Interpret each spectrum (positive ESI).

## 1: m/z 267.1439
59.0497 29 C3H7O+
87.0444 2
89.0598 25 C4H9O2+
98.0602 2
103.0391 2
117.0547 100 C5H9O3+
133.0861 9
161.0816 3
209.0786 10
ID: C11H23O7+; most likely C11H22O7 as [M+H]+. No structure assigned. Likely class: Carboxylic acids and derivatives. RT 126 s.
Structure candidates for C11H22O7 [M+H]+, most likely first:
  COC(=O)COCCOCCOCCOCCO, p=0.34
  other, p=0.66

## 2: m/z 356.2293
59.0497 9 C3H7O+
89.0598 34 C4H9O2+
101.0598 39 C5H9O2+
117.0546 100 C5H9O3+
133.0858 24
145.0857 6 C7H13O3+
161.0810 9 C7H13O4+
177.1122 8 C8H17O4+
311.1691 26 C13H27O8+ (C2H7N lost)
356.2291 13 C15H34NO8+ precursor
ID: C15H34NO8+; most likely C15H30O8 as [M+NH4]+. No structure assigned. RT 150 s.
Structure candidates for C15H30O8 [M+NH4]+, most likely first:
  CCOCCOCCOCCOCCOCCOCC(=O)OC, p=0.30
  CCOC(=O)CCOCCOCCOCCOCCOCCO, p=0.04
  other, p=0.66

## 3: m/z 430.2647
73.0287 5 C3H5O2+
87.0442 100 C4H7O2+
89.0599 33 C4H9O2+
95.0495 5 C6H7O+
113.0599 15 C6H9O2+
131.0704 16 C6H11O3+
133.0860 21
175.0961 7 C8H15O4+
177.1121 5 C8H17O4+
298.0552 4
ID: C18H40NO10+; most likely C18H36O10 as [M+NH4]+. No structure assigned. Likely class: Organooxygen compounds. RT 154 s.
Structure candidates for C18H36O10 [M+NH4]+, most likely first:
  COC(=O)CCOCCOCCOCCOCCOCCOCCOCCO, p=0.10
  O=C(O)CCCOCCOCCOCCOCCOCCOCCOCCO (in silico), p=0.06
  CC(=O)C(O)COCCOCCOCCOCCOCCOCCOCCO (in silico), p=0.03
  other, p=0.81

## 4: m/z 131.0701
59.0497 23 C3H7O+ (C3H4O2 lost)
69.0339 7 C4H5O+ (C2H6O2 lost)
71.9298 13
87.0442 100 C4H7O2+ (C2H4O lost)
89.9399 7
103.0544 5
107.9504 12
125.0189 3
125.9612 23
131.0703 5 C6H11O3+ precursor
ID: Ion formula C6H11O3+; adduct and structure open. Another ion of the same compound would help confirm this. RT 158 s.

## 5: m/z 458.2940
87.0440 6 C4H7O2+
89.0598 100 C4H9O2+
107.0703 3
133.0860 59
177.1123 15 C8H17O4+
283.1766 2
415.2533 7 C18H39O10+ (C2H5N lost)
ID: C20H44NO10+; most likely C20H40O10 as [M+NH4]+. No structure assigned. Likely class: Organooxygen compounds. RT 159 s.
Structure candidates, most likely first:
  1,4,7,10,13,16,19,22,25,28-decaoxacyclotriacontane, C1COCCOCCOCCOCCOCCOCCOCCOCCOCCO1 as [M+NH4]+, p=0.15
  NCCOCCOCCOCCOCCOCCOCCOCCOCCOCCO as [M+H]+, p=0.11
  C=COCCOCCOCCOCCOCCOCCOCCOCCOCCO as [M+NH4]+ (in silico), p=0.08
  other, p=0.66

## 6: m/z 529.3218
73.0652 3
87.0442 38 C4H7O2+
89.0598 100 C4H9O2+
106.9259 3
117.0909 5 C6H13O2+
131.0700 4
133.0860 38
175.0966 4 C8H15O4+
177.1122 6 C8H17O4+
499.8094 3
ID: Ion formula C24H49O12+; adduct and structure open. RT 183 s.
Structure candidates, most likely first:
  dodecaethylene glycol, OCCOCCOCCOCCOCCOCCOCCOCCOCCOCCOCCOCCO as [M+H-H2O]+, p=0.25
  C=COCCOCCOCCOCCOCCOCCOCCOCCOCCOCCOCCO as [M+H]+, p=0.23
  CCOCCOCCOCCOCCOCCOCCOCCOCCOCCOCCC(=O)OC as [M+H]+, p=0.09
  18-Crown-6, C1COCCOCCOCCOCCOCCO1 as [2M+H]+, p=0.04
  C1COCCOCCOCCOCCOCCOCCOCCOCCOCCOCCOCCO1 as [M+H]+, p=0.03
  other, p=0.36

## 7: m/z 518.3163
87.0442 100 C4H7O2+
89.0598 26 C4H9O2+
131.0702 4 C6H11O3+
133.0859 16
177.1126 3
ID: C22H48NO12+; most likely C22H44O12 as [M+NH4]+. No structure assigned. Likely class: Carboxylic acids and derivatives. RT 193 s.
Structure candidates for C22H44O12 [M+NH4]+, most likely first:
  CC(=O)OCCOCCOCCOCCOCCOCCOCCOCCOCCOCCO (in silico), p=0.21
  COC(=O)CCOCCOCCOCCOCCOCCOCCOCCOCCOCCO, p=0.03
  other, p=0.76

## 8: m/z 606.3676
87.0442 100 C4H7O2+
89.0598 41 C4H9O2+
113.0598 2
131.0702 4 C6H11O3+
133.0860 24
177.1120 5 C8H17O4+
219.1231 3
ID: C26H56NO14+; most likely C26H52O14 as [M+NH4]+. No structure assigned. Likely class: Carboxylic acids and derivatives. RT 203 s.
Structure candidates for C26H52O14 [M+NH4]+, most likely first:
  CC(=O)OCCOCCOCCOCCOCCOCCOCCOCCOCCOCCOCCOCCO (in silico), p=0.23
  other, p=0.77

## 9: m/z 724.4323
59.0497 24 C3H7O+
87.0442 19 C4H7O2+
89.0598 99 C4H9O2+
90.0632 6
117.0547 100 C5H9O3+
131.0704 4 C6H11O3+
133.0860 48
134.0892 4
161.0810 10 C7H13O4+
177.1122 7 C8H17O4+
ID: C31H66NO17+; most likely C31H62O17 as [M+NH4]+. No structure assigned. Likely class: Carboxylic acids and derivatives. RT 209 s.
Structure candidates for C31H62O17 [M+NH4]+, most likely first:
  COC(=O)COCCOCCOCCOCCOCCOCCOCCOCCOCCOCCOCCOCCOCCOCCO, p=0.44
  O=C(O)CCOCCOCCOCCOCCOCCOCCOCCOCCOCCOCCOCCOCCOCCOCCO, p=0.09
  other, p=0.47

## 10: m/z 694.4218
73.0652 2
87.0442 100 C4H7O2+
89.0598 39 C4H9O2+
131.0708 5 C6H11O3+
133.0860 19
177.1115 5 C8H17O4+
ID: C30H64NO16+; most likely C30H60O16 as [M+NH4]+. No structure assigned. Likely class: Organooxygen compounds. RT 211 s.
Structure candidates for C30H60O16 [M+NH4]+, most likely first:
  CC(=O)OCCOCCOCCOCCOCCOCCOCCOCCOCCOCCOCCOCCOCCOCCO (in silico), p=0.18
  other, p=0.82

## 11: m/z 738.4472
87.0442 100 C4H7O2+
89.0598 36 C4H9O2+
107.0702 2
117.0912 2
131.0704 6 C6H11O3+
133.0861 22
177.1120 6 C8H17O4+
219.1234 3
ID: C32H68NO17+; most likely C32H64O17 as [M+NH4]+. No structure assigned. Likely class: Organooxygen compounds. RT 214 s.
Structure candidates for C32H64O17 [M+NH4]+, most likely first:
  CC(=O)OCCOCCOCCOCCOCCOCCOCCOCCOCCOCCOCCOCCOCCOCCOCCO, p=0.44
  other, p=0.56

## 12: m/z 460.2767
73.0289 13 C3H5O2+
80.0549 6
89.0598 100 C4H9O2+
90.0633 13
102.0679 8
116.9655 5
133.0861 48
140.8231 6
177.1121 11 C8H17O4+
289.2369 6 C16H33O4+
ID: C19H42NO11+; most likely C19H38O11 as [M+NH4]+. No structure assigned. Likely class: Carboxylic acids and derivatives. RT 232 s.
Structure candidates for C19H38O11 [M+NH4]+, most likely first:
  O=COCCOCCOCCOCCOCCOCCOCCOCCOCCO (in silico), p=0.21
  other, p=0.79

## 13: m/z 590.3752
87.0442 8 C4H7O2+
89.0598 27 C4H9O2+
115.0755 100 C6H11O2+
133.0858 11
133.1666 3
177.1128 4
257.3127 3
316.0551 3
318.7637 3
325.9718 3
ID: C26H56NO13+; most likely C26H52O13 as [M+NH4]+. No structure assigned. RT 235 s.
Structure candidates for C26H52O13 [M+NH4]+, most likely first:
  CCCC(=O)OCCOCCOCCOCCOCCOCCOCCOCCOCCOCCOCCO, p=0.34
  C=COCCOCCOCCOCCOCCOCCOCCOCCOCCOCCOCCOCCO, p=0.09
  CC(C)C(=O)OCCOCCOCCOCCOCCOCCOCCOCCOCCOCCOCCO (in silico), p=0.04
  other, p=0.53

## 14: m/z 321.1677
130.9344 6
193.0838 7 C9H14NaO3+
214.7651 5
233.1512 44 C13H22NaO2+ (C3H4O3 lost)
259.1668 7 C15H24NaO2+ (CH2O3 lost)
275.1630 5 C15H24NaO3+ (CH2O2 lost)
303.1581 11 C16H24NaO4+ (H2O lost)
307.2791 5
321.1683 100 C16H26NaO5+ precursor
ID: C16H26NaO5+; most likely C16H26O5 as [M+Na]+. No structure assigned. RT 252 s.
Structure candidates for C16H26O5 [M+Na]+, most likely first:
  CC1CCC2(C)C(C)C(O)OC3OC4(C)CCC1C32OO4, p=0.20
  CC1CCC2C(C)C(O)OC3OC4(C)CCC1C32COO4, p=0.05
  CC1CCC2C(C)C(O)OC3OC4(C)CCCC1C32OO4, p=0.05
  other, p=0.70

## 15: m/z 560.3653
51.0393 3
57.0703 4
89.0597 24 C4H9O2+
120.1307 4
129.0911 100 C7H13O2+
133.0861 13
141.1124 4
339.3553 4
422.0359 4
553.1661 4
ID: C25H54NO12+; most likely C25H50O12 as [M+NH4]+. No structure assigned. RT 253 s.
Structure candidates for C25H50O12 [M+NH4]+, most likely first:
  CCC(C)C(=O)OCCOCCOCCOCCOCCOCCOCCOCCOCCOCCO, p=0.19
  CCCCC(=O)OCCOCCOCCOCCOCCOCCOCCOCCOCCOCCO (in silico), p=0.07
  CC(C)CC(=O)OCCOCCOCCOCCOCCOCCOCCOCCOCCOCCO (in silico), p=0.05
  other, p=0.69

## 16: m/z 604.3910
85.0650 2
87.0446 3
89.0597 21 C4H9O2+
129.0910 100 C7H13O2+
133.0859 14
ID: C27H58NO13+; most likely C27H54O13 as [M+NH4]+. No structure assigned. RT 255 s.
Structure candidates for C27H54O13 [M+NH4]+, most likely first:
  CCC(C)C(=O)OCCOCCOCCOCCOCCOCCOCCOCCOCCOCCOCCO, p=0.23
  CC(C)CC(=O)OCCOCCOCCOCCOCCOCCOCCOCCOCCOCCOCCO (in silico), p=0.06
  CCCCC(=O)OCCOCCOCCOCCOCCOCCOCCOCCOCCOCCOCCO (in silico), p=0.05
  other, p=0.66

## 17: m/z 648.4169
57.0703 3
85.0650 2
87.0442 3
89.0598 22 C4H9O2+
129.0911 100 C7H13O2+
133.0859 11
177.1117 2
ID: C29H62NO14+; most likely C29H58O14 as [M+NH4]+. No structure assigned. RT 257 s.
Structure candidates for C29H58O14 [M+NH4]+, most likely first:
  CCC(C)C(=O)OCCOCCOCCOCCOCCOCCOCCOCCOCCOCCOCCOCCO, p=0.18
  CC(C)CC(=O)OCCOCCOCCOCCOCCOCCOCCOCCOCCOCCOCCOCCO (in silico), p=0.06
  CCCCC(=O)OCCOCCOCCOCCOCCOCCOCCOCCOCCOCCOCCOCCO (in silico), p=0.05
  other, p=0.71

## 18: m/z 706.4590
71.0858 3
87.0443 3
89.0598 20 C4H9O2+
133.0858 13
143.1068 100 C8H15O2+
177.1122 3
187.1324 3
ID: C32H68NO15+; most likely C32H64O15 as [M+NH4]+. No structure assigned. RT 280 s.
Structure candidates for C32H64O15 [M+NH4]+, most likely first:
  CCCCCC(=O)OCCOCCOCCOCCOCCOCCOCCOCCOCCOCCOCCOCCOCCO (in silico), p=0.18
  other, p=0.82

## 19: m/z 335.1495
55.0548 33 C4H7+
83.0857 32 C6H11+
149.0598 100 C9H9O2+
177.0547 35 C10H9O3+
191.0707 75 C11H11O3+
238.0470 34 C11H10O6+•
265.0711 61 C13H13O6+ (C5H10 lost)
275.1284 53 C16H19O4+ (C2H4O2 lost)
289.1428 93 C17H21O4+ (CH2O2 lost)
335.1497 39 C18H23O6+ precursor
ID: Ion formula C18H23O6+; adduct and structure open. RT 286 s.

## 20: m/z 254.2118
69.0702 29 C5H9+
81.0701 22 C6H9+
83.0857 21 C6H11+
95.0856 37 C7H11+
109.1014 30 C8H13+
121.1011 22 C9H13+
152.1433 23 C10H18N+
191.1796 23 C14H23+ (CH5NO2 lost)
208.2061 53 C14H26N+ (CH2O2 lost)
254.2115 100 C15H28NO2+ precursor
ID: Ion formula C15H28NO2+; adduct and structure open. RT 303 s.

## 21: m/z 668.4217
89.0598 59 C4H9O2+
109.1012 15 C8H13+
133.0856 29
139.0758 9 C8H11O2+
151.1484 12 C11H19+
193.1223 16 C12H17O2+
195.1383 100 C12H19O2+
245.2812 7
281.1751 39 C16H25O4+
325.2007 27 C18H29O5+
ID: C32H62NO13+; most likely C32H58O13 as [M+NH4]+. No structure assigned. RT 308 s.

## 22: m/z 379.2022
111.0441 9 C6H7O2+
120.0443 27 C7H6NO+
176.1070 3 C11H14NO+
225.1027 7 C14H13N2O+
230.0812 11 C13H12NO3+
239.1170 5 C15H15N2O+
240.1261 19 C15H16N2O+•
294.1865 3 C20H24NO+ (C3H3NO2 lost)
350.1628 15 C21H22N2O3+•
379.2016 100 C23H27N2O3+ precursor
ID: Best ion formula, uncertain: C23H27N2O3+. Another ion of the same compound would help confirm this. RT 319 s.

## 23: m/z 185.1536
55.0548 2 C4H7+
57.0704 20 C4H9+
67.0545 3 C5H7+
71.0858 22 C5H11+
73.0286 2 C3H5O2+
81.0700 7 C6H9+
84.9598 2
123.1170 3 C9H15+ (C2H6O2 lost)
141.1280 2 C9H17O+ (C2H4O lost)
185.1537 100 C11H21O2+ precursor
ID: Ion formula C11H21O2+; adduct and structure open. RT 340 s.

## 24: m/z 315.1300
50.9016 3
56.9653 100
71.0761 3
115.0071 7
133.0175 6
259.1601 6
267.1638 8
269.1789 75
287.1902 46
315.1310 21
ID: No confident match or formula. RT 342 s.

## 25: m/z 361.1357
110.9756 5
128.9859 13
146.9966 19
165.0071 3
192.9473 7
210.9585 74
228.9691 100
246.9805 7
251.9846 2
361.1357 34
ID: No annotation. RT 352 s.

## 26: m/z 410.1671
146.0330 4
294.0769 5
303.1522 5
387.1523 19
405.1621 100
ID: No confident match or formula. RT 357 s.

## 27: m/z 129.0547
55.0548 100 C4H7+ (C2H2O3 lost)
59.0496 15 C3H7O+ (C3H2O2 lost)
59.0607 4
83.0493 42 C5H7O+ (CH2O2 lost)
83.0857 4
101.0600 31 C5H9O2+ (CO lost)
111.0440 5 C6H7O2+ (H2O lost)
118.9674 6
122.0196 10
129.0541 4 C6H9O3+ precursor
ID: C6H9O3+; most likely C6H8O3 as [M+H]+. No structure assigned. Likely class: Lactones. RT 362 s.
Structure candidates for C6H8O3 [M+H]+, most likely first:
  Oxepane-2,7-dione, O=C1CCCCC(=O)O1, p=0.14
  other, p=0.86

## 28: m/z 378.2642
57.0704 3 C4H9+
71.0857 3 C5H11+
95.0858 3 C7H11+
107.0492 3
123.0442 44 C7H7O2+
133.0645 2 C9H9O+
150.0915 100 C9H12NO+
179.0705 36 C10H11O3+
196.0969 85 C10H14NO3+
ID: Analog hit: N-Dodecanoyl-L-Tyrosine | CCCCCCCCCCCC(=O)NC(Cc1ccc(O)cc1)C(=O)O | [M+H]+ | delta +14.0157 | +CH2. Ion C22H36NO4+, neutral C22H35NO4. Probably one more CH2 (methylated form or homolog); the site is not known. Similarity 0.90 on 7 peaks. RT 376 s.

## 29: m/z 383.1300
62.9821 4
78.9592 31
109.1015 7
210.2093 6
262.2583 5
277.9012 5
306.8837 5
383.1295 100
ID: Unassigned. RT 386 s.

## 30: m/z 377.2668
100.0270 4
100.8751 4
263.7980 5
289.2497 33 C18H34NaO+ (C3H4O3 lost)
315.2657 10 C20H36NaO+ (CH2O3 lost)
359.2557 28 C21H36NaO3+ (H2O lost)
377.2668 100 C21H38NaO4+ precursor
ID: C21H38NaO4+; most likely C21H38O4 as [M+Na]+. No structure assigned. RT 389 s.
Structure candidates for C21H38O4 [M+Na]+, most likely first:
  Rioprostil, CCCCC(C)(O)CC=CC1C(O)CC(=O)C1CCCCCCCO, p=0.12
  CCCCC(CC)CC(C)=CC1(CC)CC(CC)C(CC(=O)O)OO1, p=0.06
  other, p=0.82

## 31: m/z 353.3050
67.0545 32 C5H7+
81.0701 48 C6H9+
95.0855 79 C7H11+
109.1011 32 C8H13+
121.1012 27 C9H13+
123.1169 23 C9H15+
135.1169 23 C10H15+
299.2729 25
317.2836 49 C22H37O+ (2 H2O lost)
335.2945 100 C22H39O2+ (H2O lost)
ID: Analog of FA 22:1; mass difference +13.9793, +O -H2. Formula C22H40O3, [M+H]+. Reads as CH2 oxidized to a carbonyl. Treat the relationship as a lead only. RT 399 s.

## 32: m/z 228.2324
57.0704 6 C4H9+
69.0702 2 C5H9+
71.0857 3 C5H11+
74.0604 3 C3H8NO+
83.0856 2 C6H11+
88.0758 14 C4H10NO+
102.0914 10 C5H12NO+
116.1070 3 C6H14NO+
158.1537 1 C9H20NO+ (C5H10 lost)
228.2324 100 C14H30NO+ precursor
ID: Tetradecanamide, CCCCCCCCCCCCCC(N)=O or a close isomer (C14H29NO, [M+H]+). Likely class: Fatty Acyls. RT 412 s.
Structure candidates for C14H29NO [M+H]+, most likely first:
  Tetradecanamide, CCCCCCCCCCCCCC(N)=O, p=0.92
  other, p=0.08

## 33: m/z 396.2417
55.0184 3
57.0704 6 C4H9+
71.0859 5 C5H11+
73.0287 6 C3H5O2+
85.1014 3
102.9849 22 C3H3O2S+
120.9955 100 C3H5O3S+
193.0166 21 C6H9O5S+
211.0271 8 C6H11O6S+
ID: C18H38NO6S+; most likely C18H34O6S as [M+NH4]+. No structure assigned. Likely class: Carboxylic acids and derivatives. RT 422 s.
Structure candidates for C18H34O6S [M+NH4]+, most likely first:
  CCCCCCCCCCCCOC(=O)CCS(=O)(=O)CCC(=O)O (in silico), p=0.17
  other, p=0.83

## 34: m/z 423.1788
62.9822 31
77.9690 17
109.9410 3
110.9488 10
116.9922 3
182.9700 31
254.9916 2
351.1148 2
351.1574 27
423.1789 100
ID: Unknown. RT 424 s.

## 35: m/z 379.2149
55.0183 5 C3H3O+
57.0704 8 C4H9+
71.0858 5 C5H11+
73.0287 6 C3H5O2+
85.1014 4
102.9849 30 C3H3O2S+
120.9955 100 C3H5O3S+
193.0166 11 C6H9O5S+
211.0268 4 C6H11O6S+
ID: C18H35O6S+; most likely C18H34O6S as [M+H]+. No structure assigned. Likely class: Carboxylic acids and derivatives. RT 424 s.
Structure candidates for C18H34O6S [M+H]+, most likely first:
  CCCCCCCCCCCCOC(=O)CCS(=O)(=O)CCC(=O)O (in silico), p=0.22
  other, p=0.78

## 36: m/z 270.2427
57.0340 4
57.0704 23 C4H9+
71.0859 15 C5H11+
84.0446 16 C4H6NO+
85.0286 100 C4H5O2+
85.1015 5 C6H13+
102.0551 70 C4H8NO2+
270.2439 5 C16H32NO2+ precursor
ID: C16H32NO2+; most likely C16H31NO2 as [M+H]+. No structure assigned. Likely class: Fatty Acyls. RT 424 s.

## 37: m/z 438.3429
57.0704 8 C4H9+
71.0859 7 C5H11+
87.0440 8 C4H7O2+
89.0598 29 C4H9O2+
103.0391 100 C4H7O3+
121.0859 6 C5H13O3+
131.0701 7 C6H11O3+
133.0860 22
207.1231 8 C9H19O5+
421.3148 7 C22H45O7+ (NH3 lost)
ID: C22H48NO7+; most likely C22H44O7 as [M+NH4]+. No structure assigned. RT 426 s.
Structure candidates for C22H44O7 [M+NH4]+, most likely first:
  3,6,9,12,15-Pentaoxaheptacosanoicacid, CCCCCCCCCCCCOCCOCCOCCOCCOCC(=O)O, p=0.49
  other, p=0.51

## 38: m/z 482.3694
57.0702 21 C4H9+
59.0496 12 C3H7O+
71.0859 28 C5H11+
85.1014 18 C6H13+
87.0442 10 C4H7O2+
89.0598 67 C4H9O2+
103.0390 100 C4H7O3+
103.0753 12 C5H11O2+
133.0858 28
177.1116 12 C8H17O4+
ID: C24H52NO8+; most likely C24H48O8 as [M+NH4]+. No structure assigned. RT 426 s.
Structure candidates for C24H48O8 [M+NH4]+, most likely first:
  3,6,9,12,15,18-Hexaoxatriacontanoic acid, CCCCCCCCCCCCOCCOCCOCCOCCOCCOCC(=O)O, p=0.24
  CCCCCCCCOCCOCCOCCOCCOCCOCC(=O)OC(C)(C)C, p=0.07
  other, p=0.69

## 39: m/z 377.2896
57.0704 34 C4H9+
59.0497 15 C3H7O+
71.0859 38 C5H11+
85.1014 24 C6H13+
87.0443 40 C4H7O2+
89.0598 41 C4H9O2+
103.0390 100 C4H7O3+
133.0863 13
163.0968 39 C7H15O4+
195.1228 18 C8H19O5+
ID: C20H41O6+; most likely C20H40O6 as [M+H]+. No structure assigned. RT 428 s.
Structure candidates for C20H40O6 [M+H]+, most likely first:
  2-[2-[2-(2-dodecoxyethoxy)ethoxy]ethoxy]acetic acid, CCCCCCCCCCCCOCCOCCOCCOCC(=O)O, p=0.23
  other, p=0.77

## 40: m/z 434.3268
57.0704 3
103.9546 3
123.0440 39 C7H7O2+
133.0644 3
150.0915 100 C9H12NO+
179.0703 45 C10H11O3+
196.0969 92 C10H14NO3+
424.9164 3
ID: Ion formula C26H44NO4+; adduct and structure open. Likely class: Carboxylic acids and derivatives. RT 457 s.

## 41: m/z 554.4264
57.0704 30 C4H9+
59.0496 14 C3H7O+
71.0859 34 C5H11+
73.0650 10 C4H9O+
85.1012 22 C6H13+
87.0442 15 C4H7O2+
89.0598 54 C4H9O2+
103.0391 100 C4H7O3+
103.0753 16 C5H11O2+
133.0859 13
ID: C28H60NO9+; most likely C28H56O9 as [M+NH4]+. No structure assigned. Likely class: Carboxylic acids and derivatives. RT 471 s.
Structure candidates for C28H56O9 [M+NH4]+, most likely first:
  CCCCCCCCCCCCCCOCCOCCOCCOCCOCCOCCOCC(=O)O, p=0.24
  CCCCCCCCCCOCCOCCOCCOCCOCCOCCOCC(=O)OC(C)(C)C, p=0.03
  CCCCCCCCCCCCOCCOCCOCCOCCOCCOCCOCC(=O)OCC (in silico), p=0.03
  other, p=0.70

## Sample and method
Source given for the study: environmental samples
MS platform: Q Exactive
Method: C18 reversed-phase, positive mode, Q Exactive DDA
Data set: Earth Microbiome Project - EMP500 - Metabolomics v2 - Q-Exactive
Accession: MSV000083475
